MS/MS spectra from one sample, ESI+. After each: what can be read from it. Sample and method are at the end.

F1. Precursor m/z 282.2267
[57.034, 6] <C3H5O+>, [59.050, 99] <C3H7O+>, [73.065, 100] <C4H9O+>, [81.070, 7] <C6H9+>
[87.080, 38] <C5H11O+ (C8H21NO4 lost)>, [89.060, 27] <C4H9O2+ (C9H23NO3 lost)>, [103.075, 18] <C5H11O2+ (C8H21NO3 lost)>, [117.091, 6] <C6H13O2+ (C7H19NO3 lost)>
[131.107, 32] <C7H15O2+ (C6H17NO3 lost)>, [189.149, 5] <C10H21O3+ (C3H11NO2 lost)>, [205.089, 4], [221.235, 4]
[265.202, 27]
Call: Likely formula C13H28O5 ([M+NH4]+, ion C13H32NO5+). Class: Organooxygen compounds. Eluted at 3.4 min.
Ranked candidates for C13H28O5 [M+NH4]+: 3-[3-[3-(3-methoxypropoxy)propoxy]propoxy]propan-1-ol, COCCCOCCCOCCCOCCCO, p=13% | CCOCCOCCCOCCCOCCOC (in silico), p=5% | COCCCOCCCOCCCOCCOC (in silico), p=3% | not listed, p=79%

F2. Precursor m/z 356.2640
[59.050, 93] <C3H7O+>, [73.065, 71] <C4H9O+>, [86.096, 11], [89.060, 56] <C4H9O2+>
[103.075, 65] <C5H11O2+>, [117.091, 100] <C6H13O2+>, [131.107, 10] <C7H15O2+>, [133.086, 25] <C6H13O3+>
[140.068, 11], [147.101, 25] <C7H15O3+>, [161.117, 36] <C8H17O3+ (C8H21NO4 lost)>, [175.133, 6] <C9H19O3+ (C7H19NO4 lost)>
[339.238, 18] <C16H35O7+ (NH3 lost)>
Call: Likely formula C16H34O7 ([M+NH4]+, ion C16H38NO7+). Class: Organooxygen compounds. Eluted at 3.3 min.

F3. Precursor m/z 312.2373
[57.034, 4] <C3H5O+>, [59.050, 100] <C3H7O+>, [89.060, 8] <C4H9O2+>, [103.075, 44] <C5H11O2+>
[117.091, 23] <C6H13O2+ (C8H21NO4 lost)>, [133.065, 58] <C9H9O+ (C5H25NO5 lost)>, [133.086, 6] <C6H13O3+ (C8H21NO3 lost)>, [161.117, 11] <C8H17O3+ (C6H17NO3 lost)>
[175.133, 5], [295.211, 16] <C14H31O6+ (NH3 lost)>
Call: Likely formula C14H30O6 ([M+NH4]+, ion C14H34NO6+). Class: Organooxygen compounds. Eluted at 3.0 min.
Ranked candidates for C14H30O6 [M+NH4]+: COCCOCCCOCCCOCCOCCOC (in silico), p=20% | not listed, p=80%

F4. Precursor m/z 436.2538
[70.065, 4], [81.070, 17] <C6H9+>, [86.096, 10], [87.044, 6] <C4H7O2+>
[89.060, 76] <C4H9O2+>, [109.065, 10] <C7H9O+>, [133.086, 50] <C6H13O3+>, [137.060, 100] <C8H9O2+>
[163.075, 7] <C10H11O2+>, [177.112, 13] <C8H17O4+>, [181.086, 54] <C10H13O3+>, [225.112, 15] <C12H17O4+>
[419.226, 14] <C20H35O9+ (NH3 lost)>
Call: Ion formula C20H38NO9+; adduct and structure open. Class: Phenol ethers. Eluted at 3.2 min.

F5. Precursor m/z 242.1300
[57.070, 5] <C4H9+ (C9H12ClNO lost)>, [168.057, 100] <C9H11ClN+ (C4H10O lost)>, [169.061, 4], [186.068, 31] <C9H13ClNO+ (C4H8 lost)>
[242.130, 15] <C13H21ClNO+ (precursor)>
Call: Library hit: threo-Dihydrobupropion; C13H20ClNO; [M+H]+; OC(c1cccc(Cl)c1)C(C)NC(C)(C)C. (Benzenoids > Benzene and substituted derivatives). Eluted at 3.2 min.

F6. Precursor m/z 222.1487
[58.015, 5], [73.065, 11] <C4H9O+ (C9H11NO lost)>, [83.085, 6] <C6H11+ (C7H9NO2 lost)>, [91.054, 7] <C7H7+ (C6H13NO2 lost)>
[119.085, 100] <C9H11+ (C4H9NO2 lost)>, [123.118, 7] <C9H15+ (C4H5NO2 lost)>, [176.981, 27], [199.996, 23]
Call: Ion formula C13H20NO2+; adduct and structure open. Eluted at 3.6 min.

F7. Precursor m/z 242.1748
[88.076, 7] <C4H10NO+ (C9H14O2 lost)>, [94.017, 6], [109.101, 15] <C8H13+ (C5H11NO3 lost)>, [119.086, 6] <C9H11+ (C4H13NO3 lost)>
[131.975, 9], [159.969, 10], [168.057, 12], [177.980, 9]
[224.165, 35] <C13H22NO2+ (H2O lost)>, [242.174, 100] <C13H24NO3+ (precursor)>
Call: Ion formula C13H24NO3+; adduct and structure open. Eluted at 4.0 min.

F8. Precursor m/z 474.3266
[59.050, 17] <C3H7O+>, [70.065, 6], [87.044, 9] <C4H7O2+>, [89.060, 100] <C4H9O2+>
[103.075, 10] <C5H11O2+>, [133.086, 67] <C6H13O3+>, [147.102, 10] <C7H15O3+>, [161.118, 5] <C8H17O3+>
[177.112, 10] <C8H17O4+>, [207.118, 5]
Call: Likely formula C21H44O10 ([M+NH4]+, ion C21H48NO10+). Class: Organooxygen compounds. Eluted at 3.3 min.
Ranked candidates for C21H44O10 [M+NH4]+: CCOCCOCCOCCOCCOCCOCCOCCOCCOCCOC, p=12% | not listed, p=88%

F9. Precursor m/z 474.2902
[55.961, 6], [59.049, 14] <C3H7O+>, [70.065, 35], [78.067, 6]
[86.096, 12], [87.044, 62] <C4H7O2+>, [89.060, 64] <C4H9O2+>, [93.878, 7]
[103.039, 100] <C4H7O3+>, [103.076, 8] <C5H11O2+>, [116.071, 8], [133.086, 35] <C6H13O3+>
[147.065, 10] <C6H11O4+>, [147.101, 9] <C7H15O3+>, [238.943, 9], [418.954, 9]
Call: Ion formula C20H44NO11+; adduct and structure open. Eluted at 3.1 min.

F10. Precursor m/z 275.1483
[69.034, 12] <C4H5O+>, [71.049, 7] <C4H7O+>, [71.086, 89] <C5H11+>, [75.044, 11] <C3H7O2+>
[81.034, 32] <C5H5O+ (C8H18O5 lost)>, [85.028, 13] <C4H5O2+ (C9H18O4 lost)>, [99.044, 8] <C5H7O2+ (C8H16O4 lost)>, [99.080, 100] <C6H11O+ (C7H12O5 lost)>
[109.028, 20] <C6H5O2+ (C7H18O4 lost)>, [111.044, 9] <C6H7O2+ (C7H16O4 lost)>, [127.039, 10] <C6H7O3+ (C7H16O3 lost)>, [141.054, 15] <C7H9O3+ (C6H14O3 lost)>
[159.065, 26] <C7H11O4+ (C6H12O2 lost)>, [257.138, 9] <C13H21O5+ (H2O lost)>
Call: Ion formula C13H23O6+; adduct and structure open. Class: Saccharolipids. Eluted at 3.2 min.

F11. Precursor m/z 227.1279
[55.018, 2] <C3H3O+ (C9H16O3 lost)>, [55.055, 12] <C4H7+ (C8H12O4 lost)>, [57.034, 2] <C3H5O+ (C9H14O3 lost)>, [67.055, 15] <C5H7+ (C7H12O4 lost)>
[79.054, 10] <C6H7+ (C6H12O4 lost)>, [81.070, 4] <C6H9+ (C6H10O4 lost)>, [83.085, 12] <C6H11+ (C6H8O4 lost)>, [84.960, 7]
[93.070, 8] <C7H9+ (C5H10O4 lost)>, [95.086, 2] <C7H11+ (C5H8O4 lost)>, [97.101, 45] <C7H13+ (C5H6O4 lost)>, [107.085, 16] <C8H11+ (C4H8O4 lost)>
[109.101, 10] <C8H13+ (C4H6O4 lost)>, [119.085, 3] <C9H11+ (C3H8O4 lost)>, [125.096, 51] <C8H13O+ (C4H6O3 lost)>, [128.951, 2]
[135.080, 4] <C9H11O+ (C3H8O3 lost)>, [143.107, 2] <C8H15O2+ (C4H4O2 lost)>, [153.091, 3] <C9H13O2+ (C3H6O2 lost)>, [162.007, 9]
[163.940, 11], [171.101, 7] <C9H15O3+ (C3H4O lost)>, [181.950, 4], [189.112, 39] <C9H17O4+ (C3H2 lost)>
[227.128, 100] <C12H19O4+ (precursor)>
Call: Ion formula C12H19O4+; adduct and structure open. Eluted at 3.1 min.

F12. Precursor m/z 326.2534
[59.050, 100] <C3H7O+>, [69.070, 11] <C5H9+>, [73.065, 65] <C4H9O+>, [87.080, 29] <C5H11O+>
[89.060, 82] <C4H9O2+>, [93.070, 5] <C7H9+>, [103.075, 36] <C5H11O2+>, [117.091, 42] <C6H13O2+>
[119.086, 5] <C9H11+>, [124.857, 5], [131.107, 32] <C7H15O2+ (C8H21NO4 lost)>, [133.086, 7] <C6H13O3+ (C9H23NO3 lost)>
[145.122, 5] <C8H17O2+ (C7H19NO4 lost)>, [156.043, 5], [161.118, 8] <C8H17O3+ (C7H19NO3 lost)>, [175.133, 11] <C9H19O3+ (C6H17NO3 lost)>
[184.168, 5], [291.194, 7], [308.048, 8], [309.226, 23] <C15H33O6+ (NH3 lost)>
Call: Likely formula C15H32O6 ([M+NH4]+, ion C15H36NO6+). Class: Organooxygen compounds. Eluted at 3.5 min.
Ranked candidates for C15H32O6 [M+NH4]+: CCCOCCOCCOCCOCCOCCOCC, p=44% | not listed, p=56%

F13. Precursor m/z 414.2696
[73.065, 4] <C4H9O+>, [87.044, 6] <C4H7O2+>, [89.060, 100] <C4H9O2+>, [115.075, 12] <C6H11O2+>
[133.086, 47] <C6H13O3+>, [141.091, 7] <C8H13O2+>, [177.112, 27] <C8H17O4+>, [379.234, 8] <C18H35O8+ (H2O + NH3 lost)>
Call: Ion formula C18H40NO9+; adduct and structure open. Eluted at 3.2 min.
Ranked candidates: C=COCCOCCOCCOCCOCCOCCOCCOCCO as [M+NH4]+, p=45% | NCCOCCOCCOCCOCCOCCOCCOCCOCCO as [M+H]+, p=21% | CCCC(=O)OCCOCCOCCOCCOCCOCCOCCO as [M+NH4]+, p=4% | not listed, p=30%

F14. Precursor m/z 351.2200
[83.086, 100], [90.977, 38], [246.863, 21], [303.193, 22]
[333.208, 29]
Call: Not annotated. Eluted at 4.1 min.

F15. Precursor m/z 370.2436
[59.050, 4] <C3H7O+>, [70.065, 4], [87.044, 5] <C4H7O2+>, [89.060, 100] <C4H9O2+>
[133.086, 94] <C6H13O3+>, [141.091, 50] <C8H13O2+>, [177.112, 15] <C8H17O4+ (C8H19NO4 lost)>, [221.138, 5] <C10H21O5+ (C6H15NO3 lost)>
[335.206, 23] <C16H31O7+ (H2O + NH3 lost)>
Call: Likely formula C16H32O8 ([M+NH4]+, ion C16H36NO8+). Class: Organooxygen compounds. Eluted at 3.1 min.
Ranked candidates for C16H32O8 [M+NH4]+: 1,4,7,10,13,16,19,22-octaoxacyclotetracosane, C1COCCOCCOCCOCCOCCOCCOCCO1, p=12% | OC1CCOCCOCCOCCOCCOCCOCCOC1 (in silico), p=6% | 9,19-dimethyl-1,4,7,11,14,17-hexaoxacycloicosane-9,19-diol, CC1(O)COCCOCCOCC(C)(O)COCCOCCOC1, p=6% | not listed, p=76%

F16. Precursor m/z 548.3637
[73.065, 70] <C4H9O+>, [87.044, 12] <C4H7O2+>, [89.060, 100] <C4H9O2+>, [117.091, 69] <C6H13O2+>
[133.086, 42] <C6H13O3+>, [161.117, 17] <C8H17O3+>, [177.112, 13] <C8H17O4+>
Call: Likely formula C24H50O12 ([M+NH4]+, ion C24H54NO12+). Class: Organooxygen compounds. Eluted at 3.4 min.
Ranked candidates for C24H50O12 [M+NH4]+: CCOCCOCCOCCOCCOCCOCCOCCOCCOCCOCCOCCO (in silico), p=20% | CCC(O)COCCOCCOCCOCCOCCOCCOCCOCCOCCOCCO, p=3% | not listed, p=77%

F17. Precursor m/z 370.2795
[57.034, 5] <C3H5O+>, [59.050, 100] <C3H7O+>, [89.060, 21] <C4H9O2+>, [101.060, 4] <C5H9O2+>
[103.075, 37] <C5H11O2+>, [117.091, 25] <C6H13O2+>, [133.086, 12] <C6H13O3+>, [161.117, 14] <C8H17O3+>
[353.254, 5] <C17H37O7+ (NH3 lost)>
Call: Likely formula C17H36O7 ([M+NH4]+, ion C17H40NO7+). Class: Organooxygen compounds. Eluted at 3.5 min.
Ranked candidates for C17H36O7 [M+NH4]+: CC(O)COC(C)COC(C)COC(C)COC(C)COCCO (in silico), p=10% | CC(CO)OCC(C)OCC(C)OCC(C)OCC(C)OCCO (in silico), p=3% | not listed, p=87%

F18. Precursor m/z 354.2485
[59.050, 10] <C3H7O+>, [73.029, 11] <C3H5O2+>, [83.086, 16] <C6H11+>, [89.060, 100] <C4H9O2+>
[97.101, 14] <C7H13+>, [99.044, 5] <C5H7O2+>, [107.085, 6] <C8H11+>, [125.096, 8] <C8H13O+>
[133.086, 32] <C6H13O3+>, [143.107, 21] <C8H15O2+>, [169.122, 34] <C10H17O2+ (C6H19NO5 lost)>, [177.112, 34] <C8H17O4+ (C8H19NO3 lost)>
[187.133, 8] <C10H19O3+ (C6H17NO4 lost)>, [231.159, 5], [319.211, 54] <C16H31O6+ (H2O + NH3 lost)>, [320.214, 4]
Call: Likely formula C16H32O7 ([M+NH4]+, ion C16H36NO7+). Eluted at 3.5 min.

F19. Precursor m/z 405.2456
[87.044, 10] <C4H7O2+>, [89.060, 100] <C4H9O2+>, [90.063, 11], [133.086, 40] <C6H13O3+>
[134.089, 9], [177.112, 15] <C8H17O4+>, [405.246, 97] <C18H38NaO8+ (precursor)>
Call: Likely formula C18H38O8 ([M+Na]+, ion C18H38NaO8+). Class: Organooxygen compounds. This ion alone may not settle the call. Eluted at 3.3 min.

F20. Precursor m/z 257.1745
[67.055, 29] <C5H7+ (C9H18O4 lost)>, [69.070, 29] <C5H9+ (C9H16O4 lost)>, [71.049, 60] <C4H7O+ (C10H18O3 lost)>, [81.070, 34] <C6H9+ (C8H16O4 lost)>
[83.086, 9] <C6H11+ (C8H14O4 lost)>, [87.044, 42] <C4H7O2+ (C10H18O2 lost)>, [91.054, 13] <C7H7+ (C7H18O4 lost)>, [93.070, 13] <C7H9+ (C7H16O4 lost)>
[95.085, 28] <C7H11+ (C7H14O4 lost)>, [97.065, 9] <C6H9O+ (C8H16O3 lost)>, [99.044, 100] <C5H7O2+ (C9H18O2 lost)>, [105.070, 10] <C8H9+ (C6H16O4 lost)>
[107.085, 12] <C8H11+ (C6H14O4 lost)>, [109.101, 11] <C8H13+ (C6H12O4 lost)>, [111.044, 10] <C6H7O2+ (C8H18O2 lost)>, [115.039, 21] <C5H7O3+ (C9H18O lost)>
[117.055, 12] <C5H9O3+ (C9H16O lost)>, [119.085, 51] <C9H11+ (C5H14O4 lost)>, [121.101, 11] <C9H13+ (C5H12O4 lost)>, [123.080, 11] <C8H11O+ (C6H14O3 lost)>
[133.101, 25] <C10H13+ (C4H12O4 lost)>, [137.096, 10] <C9H13O+ (C5H12O3 lost)>, [140.068, 68], [161.133, 28] <C12H17+ (C2H8O4 lost)>
[175.149, 44] <C13H19+ (CH6O4 lost)>, [203.143, 20] <C14H19O+ (3 H2O lost)>, [221.154, 22] <C14H21O2+ (2 H2O lost)>, [239.164, 11] <C14H23O3+ (H2O lost)>
Call: Ion formula C14H25O4+; adduct and structure open. This ion alone may not settle the call. Eluted at 3.4 min.

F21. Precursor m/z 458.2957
[87.044, 7] <C4H7O2+>, [89.060, 100] <C4H9O2+>, [115.075, 13] <C6H11O2+>, [133.086, 76] <C6H13O3+>
[141.091, 10] <C8H13O2+>, [177.112, 18] <C8H17O4+>, [221.138, 5] <C10H21O5+>, [423.259, 11] <C20H39O9+ (H2O + NH3 lost)>
Call: Likely formula C20H40O10 ([M+NH4]+, ion C20H44NO10+). Class: Organooxygen compounds. Eluted at 3.3 min.
Ranked candidates: 1,4,7,10,13,16,19,22,25,28-decaoxacyclotriacontane, C1COCCOCCOCCOCCOCCOCCOCCOCCOCCO1 as [M+NH4]+, p=15% | NCCOCCOCCOCCOCCOCCOCCOCCOCCOCCO as [M+H]+, p=11% | C=COCCOCCOCCOCCOCCOCCOCCOCCOCCO as [M+NH4]+ (in silico), p=8% | not listed, p=66%

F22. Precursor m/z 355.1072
[89.060, 5] <C4H9O2+>, [90.903, 5], [92.120, 5], [121.132, 5]
[173.096, 5] <C12H13O+ (C2H6N4O4S lost)>, [200.081, 7] <C11H10N3O+ (C3H9NO4S lost)>, [243.087, 23] <C12H11N4O2+ (C2H8O3S lost)>, [244.095, 30] <C12H12N4O2+•>
[257.103, 20] <C13H13N4O2+ (CH6O3S lost)>, [259.119, 85] <C13H15N4O2+ (CH4O3S lost)>, [305.069, 100] <C13H13N4O3S+ (CH6O2 lost)>, [308.898, 9]
[323.084, 9]
Call: Likely formula C14H18N4O5S ([M+H]+, ion C14H19N4O5S+). Eluted at 4.1 min.

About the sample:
Species: Homo sapiens
Mass spectrometer: Q Exactive
Preparation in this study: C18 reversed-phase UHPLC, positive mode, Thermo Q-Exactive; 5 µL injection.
Time: 10:00
Method: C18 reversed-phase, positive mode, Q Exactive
Project: SEED - - part 1 Jan 2018
